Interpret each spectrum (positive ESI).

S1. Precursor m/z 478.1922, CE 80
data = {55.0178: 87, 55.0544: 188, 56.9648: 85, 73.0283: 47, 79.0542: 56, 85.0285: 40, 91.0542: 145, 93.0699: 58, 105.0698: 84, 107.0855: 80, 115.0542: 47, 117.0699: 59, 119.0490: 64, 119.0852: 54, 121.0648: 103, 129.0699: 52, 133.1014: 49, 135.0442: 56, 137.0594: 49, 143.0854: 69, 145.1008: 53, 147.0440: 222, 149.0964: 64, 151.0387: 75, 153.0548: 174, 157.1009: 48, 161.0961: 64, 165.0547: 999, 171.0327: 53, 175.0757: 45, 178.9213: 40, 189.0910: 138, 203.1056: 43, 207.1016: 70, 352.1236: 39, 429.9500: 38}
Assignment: Likely formula C20H28O12 ([M+NH4]+, ion C20H32NO12+). (p = 0.94).
Assigned peaks: 207.1016 C12H15O3+; 189.0910 C12H13O2+; 175.0757 C11H11O2+; 165.0547 C9H9O3+; 161.0961 C11H13O+; 157.1009 C12H13+; 153.0548 C8H9O3+; 151.0387 C8H7O3+; 149.0964 C10H13O+; 147.0440 C9H7O2+; 145.1008 C11H13+; 143.0854 C11H11+; 137.0594 C8H9O2+; 135.0442 C8H7O2+; 133.1014 C10H13+; 129.0699 C10H9+; 121.0648 C8H9O+; 119.0852 C9H11+; 119.0490 C8H7O+; 117.0699 C9H9+; 115.0542 C9H7+; 107.0855 C8H11+; 105.0698 C8H9+; 93.0699 C7H9+; 91.0542 C7H7+; 79.0542 C6H7+; 73.0283 C3H5O2+; 55.0544 C4H7+; 55.0178 C3H3O+

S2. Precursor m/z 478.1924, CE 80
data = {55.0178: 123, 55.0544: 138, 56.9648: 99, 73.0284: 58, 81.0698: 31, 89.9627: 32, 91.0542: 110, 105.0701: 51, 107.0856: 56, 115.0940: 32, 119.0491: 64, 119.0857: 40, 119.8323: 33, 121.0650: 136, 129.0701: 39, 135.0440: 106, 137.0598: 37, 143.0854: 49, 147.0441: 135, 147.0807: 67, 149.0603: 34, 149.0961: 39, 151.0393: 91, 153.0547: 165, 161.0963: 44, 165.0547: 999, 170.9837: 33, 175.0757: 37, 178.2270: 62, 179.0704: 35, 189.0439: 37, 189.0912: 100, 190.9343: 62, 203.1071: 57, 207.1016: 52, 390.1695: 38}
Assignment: Likely formula C20H28O12 ([M+NH4]+, ion C20H32NO12+). (p = 0.95).
Assigned peaks: 207.1016 C12H15O3+; 203.1071 C13H15O2+; 189.0912 C12H13O2+; 165.0547 C9H9O3+; 161.0963 C11H13O+; 153.0547 C8H9O3+; 151.0393 C8H7O3+; 147.0807 C10H11O+; 147.0441 C9H7O2+; 143.0854 C11H11+; 135.0440 C8H7O2+; 121.0650 C8H9O+; 119.0857 C9H11+; 119.0491 C8H7O+; 107.0856 C8H11+; 105.0701 C8H9+; 91.0542 C7H7+; 73.0284 C3H5O2+; 55.0544 C4H7+; 55.0178 C3H3O+

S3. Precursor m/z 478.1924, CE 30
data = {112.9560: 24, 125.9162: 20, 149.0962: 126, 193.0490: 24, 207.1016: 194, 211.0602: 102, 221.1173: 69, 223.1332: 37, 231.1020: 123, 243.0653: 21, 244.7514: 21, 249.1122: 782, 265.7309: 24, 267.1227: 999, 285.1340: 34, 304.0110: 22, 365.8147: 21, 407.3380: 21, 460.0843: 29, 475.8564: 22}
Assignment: Likely formula C20H28O12 ([M+NH4]+, ion C20H32NO12+). (p = 0.95).
Assigned peaks: 267.1227 C14H19O5+; 249.1122 C14H17O4+; 231.1020 C14H15O3+; 221.1173 C13H17O3+; 211.0602 C10H11O5+; 207.1016 C12H15O3+; 149.0962 C10H13O+

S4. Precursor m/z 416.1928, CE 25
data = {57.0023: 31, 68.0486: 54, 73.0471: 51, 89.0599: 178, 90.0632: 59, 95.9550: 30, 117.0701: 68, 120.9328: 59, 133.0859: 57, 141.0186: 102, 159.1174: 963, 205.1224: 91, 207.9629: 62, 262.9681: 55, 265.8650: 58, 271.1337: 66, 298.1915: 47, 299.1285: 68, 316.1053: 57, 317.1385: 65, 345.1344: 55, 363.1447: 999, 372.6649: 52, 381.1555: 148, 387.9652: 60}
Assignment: Likely formula C19H26O9 ([M+NH4]+, ion C19H30NO9+). (p = 0.94).
Assigned peaks: 381.1555 C19H25O8+; 363.1447 C19H23O7+; 345.1344 C19H21O6+; 317.1385 C18H21O5+; 299.1285 C18H19O4+; 271.1337 C17H19O3+; 205.1224 C13H17O2+; 159.1174 C12H15+; 141.0186 C6H5O4+; 133.0859 C6H13O3+; 117.0701 C9H9+; 89.0599 C4H9O2+

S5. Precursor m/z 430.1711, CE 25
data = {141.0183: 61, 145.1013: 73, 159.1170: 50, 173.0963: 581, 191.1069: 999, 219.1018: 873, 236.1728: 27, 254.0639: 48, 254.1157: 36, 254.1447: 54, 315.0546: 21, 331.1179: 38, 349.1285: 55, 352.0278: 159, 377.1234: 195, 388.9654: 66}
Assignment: Likely formula C19H24O10 ([M+NH4]+, ion C19H28NO10+). (p = 0.96).
Assigned peaks: 377.1234 C19H21O8+; 349.1285 C18H21O7+; 219.1018 C13H15O3+; 191.1069 C12H15O2+; 173.0963 C12H13O+; 159.1170 C12H15+; 145.1013 C11H13+; 141.0183 C6H5O4+
Structure candidates for C19H24O10 [M+NH4]+, most likely first: CC(Cc1ccc(C(C)C(=O)OC2OC(C(=O)O)C(O)C(O)C2O)cc1)C(=O)O, p=35%; CC(Cc1ccc(C(C)C(=O)O)cc1)C(=O)OC1OC(C(=O)O)C(O)C(O)C1O (in silico), p=4%; none of these, p=61%

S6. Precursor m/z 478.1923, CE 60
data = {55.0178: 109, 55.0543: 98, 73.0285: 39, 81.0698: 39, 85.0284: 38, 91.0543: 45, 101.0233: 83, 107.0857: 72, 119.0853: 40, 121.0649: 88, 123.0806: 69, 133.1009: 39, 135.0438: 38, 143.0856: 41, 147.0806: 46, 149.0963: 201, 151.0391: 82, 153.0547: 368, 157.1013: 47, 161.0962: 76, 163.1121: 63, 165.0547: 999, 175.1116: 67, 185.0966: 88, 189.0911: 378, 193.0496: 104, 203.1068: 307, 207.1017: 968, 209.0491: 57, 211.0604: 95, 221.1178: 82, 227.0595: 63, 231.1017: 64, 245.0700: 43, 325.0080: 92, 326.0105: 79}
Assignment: Likely formula C20H28O12 ([M+NH4]+, ion C20H32NO12+). (p = 0.96).
Assigned peaks: 231.1017 C14H15O3+; 221.1178 C13H17O3+; 211.0604 C10H11O5+; 207.1017 C12H15O3+; 203.1068 C13H15O2+; 193.0496 C10H9O4+; 189.0911 C12H13O2+; 185.0966 C13H13O+; 175.1116 C12H15O+; 165.0547 C9H9O3+; 163.1121 C11H15O+; 161.0962 C11H13O+; 157.1013 C12H13+; 153.0547 C8H9O3+; 151.0391 C8H7O3+; 149.0963 C10H13O+; 147.0806 C10H11O+; 143.0856 C11H11+; 123.0806 C8H11O+; 121.0649 C8H9O+; 119.0853 C9H11+; 107.0857 C8H11+; 101.0233 C4H5O3+; 91.0543 C7H7+; 55.0543 C4H7+; 55.0178 C3H3O+

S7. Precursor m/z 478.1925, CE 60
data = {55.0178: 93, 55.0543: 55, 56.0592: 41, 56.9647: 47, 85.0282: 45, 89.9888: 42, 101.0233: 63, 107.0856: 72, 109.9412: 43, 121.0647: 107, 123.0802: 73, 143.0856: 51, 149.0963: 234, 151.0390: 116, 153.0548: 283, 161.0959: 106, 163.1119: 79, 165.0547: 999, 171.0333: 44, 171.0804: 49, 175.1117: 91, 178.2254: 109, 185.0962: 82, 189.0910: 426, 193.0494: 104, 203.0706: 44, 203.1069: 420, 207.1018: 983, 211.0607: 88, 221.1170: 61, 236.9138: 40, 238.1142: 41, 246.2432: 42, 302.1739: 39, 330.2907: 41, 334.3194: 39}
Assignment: Likely formula C20H28O12 ([M+NH4]+, ion C20H32NO12+). (p = 0.96).
Assigned peaks: 221.1170 C13H17O3+; 211.0607 C10H11O5+; 207.1018 C12H15O3+; 203.1069 C13H15O2+; 203.0706 C12H11O3+; 193.0494 C10H9O4+; 189.0910 C12H13O2+; 185.0962 C13H13O+; 175.1117 C12H15O+; 171.0804 C12H11O+; 165.0547 C9H9O3+; 163.1119 C11H15O+; 161.0959 C11H13O+; 153.0548 C8H9O3+; 151.0390 C8H7O3+; 149.0963 C10H13O+; 143.0856 C11H11+; 123.0802 C8H11O+; 121.0647 C8H9O+; 107.0856 C8H11+; 101.0233 C4H5O3+; 85.0282 C4H5O2+; 55.0543 C4H7+; 55.0178 C3H3O+

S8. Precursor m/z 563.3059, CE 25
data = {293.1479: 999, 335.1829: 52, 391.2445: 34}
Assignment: The ion is C26H44N4NaO8+. Class: Carboxylic acids and derivatives. (p = 0.99).
Assigned peaks: 335.1829 C17H28NaO5+; 293.1479 C13H22N2NaO4+

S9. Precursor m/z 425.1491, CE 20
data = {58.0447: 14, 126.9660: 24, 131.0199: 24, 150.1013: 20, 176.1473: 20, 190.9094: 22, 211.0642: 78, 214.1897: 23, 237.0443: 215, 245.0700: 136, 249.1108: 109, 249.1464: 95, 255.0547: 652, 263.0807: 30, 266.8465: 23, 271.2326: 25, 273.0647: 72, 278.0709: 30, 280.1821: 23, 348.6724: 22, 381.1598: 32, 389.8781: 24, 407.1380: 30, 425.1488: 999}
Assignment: Formula C19H17FN8O3 ([M+H]+), rings plus double bonds: 15. No structure assigned.
Assigned peaks: 425.1488 precursor; 407.1380 C19H16FN8O2+; 381.1598 C18H18FN8O+; 273.0647 C10H6FN8O+; 263.0807 C9H8FN8O+; 245.0700 C9H6FN8+; 211.0642 C10H10FNO3+•

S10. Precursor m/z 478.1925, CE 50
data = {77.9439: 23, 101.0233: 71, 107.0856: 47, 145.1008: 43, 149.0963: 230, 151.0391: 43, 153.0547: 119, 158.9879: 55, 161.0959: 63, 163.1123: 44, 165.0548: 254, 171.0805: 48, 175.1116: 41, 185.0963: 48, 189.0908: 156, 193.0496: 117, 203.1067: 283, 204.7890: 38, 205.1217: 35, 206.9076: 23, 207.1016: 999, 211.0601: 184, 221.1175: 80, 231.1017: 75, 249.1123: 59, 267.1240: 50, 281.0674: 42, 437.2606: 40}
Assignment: Likely formula C20H28O12 ([M+NH4]+, ion C20H32NO12+). (p = 0.98).
Assigned peaks: 267.1240 C14H19O5+; 249.1123 C14H17O4+; 231.1017 C14H15O3+; 221.1175 C13H17O3+; 211.0601 C10H11O5+; 207.1016 C12H15O3+; 203.1067 C13H15O2+; 193.0496 C10H9O4+; 189.0908 C12H13O2+; 185.0963 C13H13O+; 175.1116 C12H15O+; 171.0805 C12H11O+; 165.0548 C9H9O3+; 163.1123 C11H15O+; 161.0959 C11H13O+; 153.0547 C8H9O3+; 151.0391 C8H7O3+; 149.0963 C10H13O+; 145.1008 C11H13+; 107.0856 C8H11+; 101.0233 C4H5O3+

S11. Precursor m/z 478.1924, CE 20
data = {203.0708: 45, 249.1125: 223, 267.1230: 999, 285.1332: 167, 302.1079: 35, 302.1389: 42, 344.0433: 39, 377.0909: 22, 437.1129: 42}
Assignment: Likely formula C20H28O12 ([M+NH4]+, ion C20H32NO12+). (p = 0.93).
Assigned peaks: 302.1389 C17H20NO4+; 285.1332 C14H21O6+; 267.1230 C14H19O5+; 249.1125 C14H17O4+; 203.0708 C12H11O3+

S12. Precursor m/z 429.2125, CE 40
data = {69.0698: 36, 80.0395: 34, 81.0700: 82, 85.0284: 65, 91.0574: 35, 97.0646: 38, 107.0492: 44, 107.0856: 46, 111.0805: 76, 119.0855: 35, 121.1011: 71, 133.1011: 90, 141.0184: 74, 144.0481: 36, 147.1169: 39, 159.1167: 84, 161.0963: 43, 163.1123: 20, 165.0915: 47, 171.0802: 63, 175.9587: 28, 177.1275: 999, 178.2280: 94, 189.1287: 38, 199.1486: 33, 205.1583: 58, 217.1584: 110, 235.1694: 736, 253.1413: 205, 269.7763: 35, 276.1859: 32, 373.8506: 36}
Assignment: Likely formula C21H32O9 ([M+H]+, ion C21H33O9+). (p = 0.92).
Assigned peaks: 235.1694 C15H23O2+; 217.1584 C15H21O+; 205.1583 C14H21O+; 177.1275 C12H17O+; 171.0802 C12H11O+; 165.0915 C10H13O2+; 161.0963 C11H13O+; 159.1167 C12H15+; 141.0184 C6H5O4+; 133.1011 C10H13+; 121.1011 C9H13+; 111.0805 C7H11O+; 107.0856 C8H11+; 107.0492 C7H7O+; 85.0284 C4H5O2+; 81.0700 C6H9+

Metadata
Source given for the study: Homo sapiens
Data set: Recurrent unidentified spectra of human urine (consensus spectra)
